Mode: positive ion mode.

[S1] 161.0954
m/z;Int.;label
79.0541;9;C6H7+
91.0538;45;C7H7+
93.0695;19;C7H9+
103.0535;6;C8H7+
105.0694;226;C8H9+
107.0486;7;C7H7O+
115.0537;10;C9H7+
117.0692;11;C9H9+
118.0771;11;
119.0849;6;C9H11+
121.0642;31;C8H9O+
128.0615;16;
131.0484;6;C9H7O+
131.0849;34;C10H11+
133.0642;31;
133.1005;218;C10H13+
143.0851;11;C11H11+
145.0642;8;C10H9O+
146.0720;78;C10H10O+•
161.0954;1000;precursor
ID: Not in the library, but it fragments like 4-Phenyl-3-buten-2-one (CC(=O)C=Cc1ccccc1) offset by +14.0157 = +CH2. Likely C11H12O, observed as [M+H]+. Most simply one more CH2 (methylated form or homolog), position undetermined. The scaffold is a hypothesis. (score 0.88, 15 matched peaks). Eluted at 620 s.

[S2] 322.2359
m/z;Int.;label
85.1009;296;C6H13+
89.0593;210;
151.0961;280;
161.0952;54;C11H13O+
221.1155;59;C13H17O3+
322.2350;1000;precursor
ID: The ion is C19H32NO3+. Eluted at 621 s.

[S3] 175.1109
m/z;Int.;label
88.0213;61;
91.0540;13;C7H7+
105.0697;61;C8H9+
118.0649;6;
119.0679;14;
119.0850;66;C9H11+
121.0645;59;C8H9O+
130.0313;55;
132.0798;25;
133.0642;56;C9H9O+
133.0837;103;
133.0999;20;C10H13+
141.0693;7;C11H9+
142.0772;53;C11H10+•
145.0641;26;C10H9O+
145.1007;7;C11H13+
146.0722;46;C10H10O+•
146.0909;11;
147.0799;123;C10H11O+
147.1160;57;C11H15+
157.1006;51;C12H13+
159.0996;8;
160.0878;132;C11H12O+•
160.1071;30;
175.1111;1000;precursor
ID: The ion is C12H15O+. Eluted at 621 s.

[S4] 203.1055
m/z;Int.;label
105.0694;37;
133.1005;35;
147.0800;26;
160.0881;20;
161.0955;1000;C11H13O+
175.1111;221;C12H15O+
185.1314;39;
203.1057;561;precursor
ID: The ion is C13H15O2+. Eluted at 622 s.

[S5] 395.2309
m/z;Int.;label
119.0856;35;
174.1270;1000;C12H16N+
305.1516;252;C21H21O2+
333.2764;145;
337.1769;61;
350.3047;53;
376.8272;37;
395.2349;115;precursor
ID: The ion is C24H31N2O3+. Eluted at 631 s.

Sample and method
Source given for the study: environmental samples
Mass spectrometer: Q Exactive
Study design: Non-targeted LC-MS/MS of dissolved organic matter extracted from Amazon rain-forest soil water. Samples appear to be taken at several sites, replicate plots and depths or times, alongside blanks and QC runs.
Sample metadata: setting: Amazon rain-forest soil; extract: solid phase extraction (PPL), methanol; method: C18 reverse phase, positive mode, Q Exactive; material: soil dissolved organic matter
Project: Soil DOM
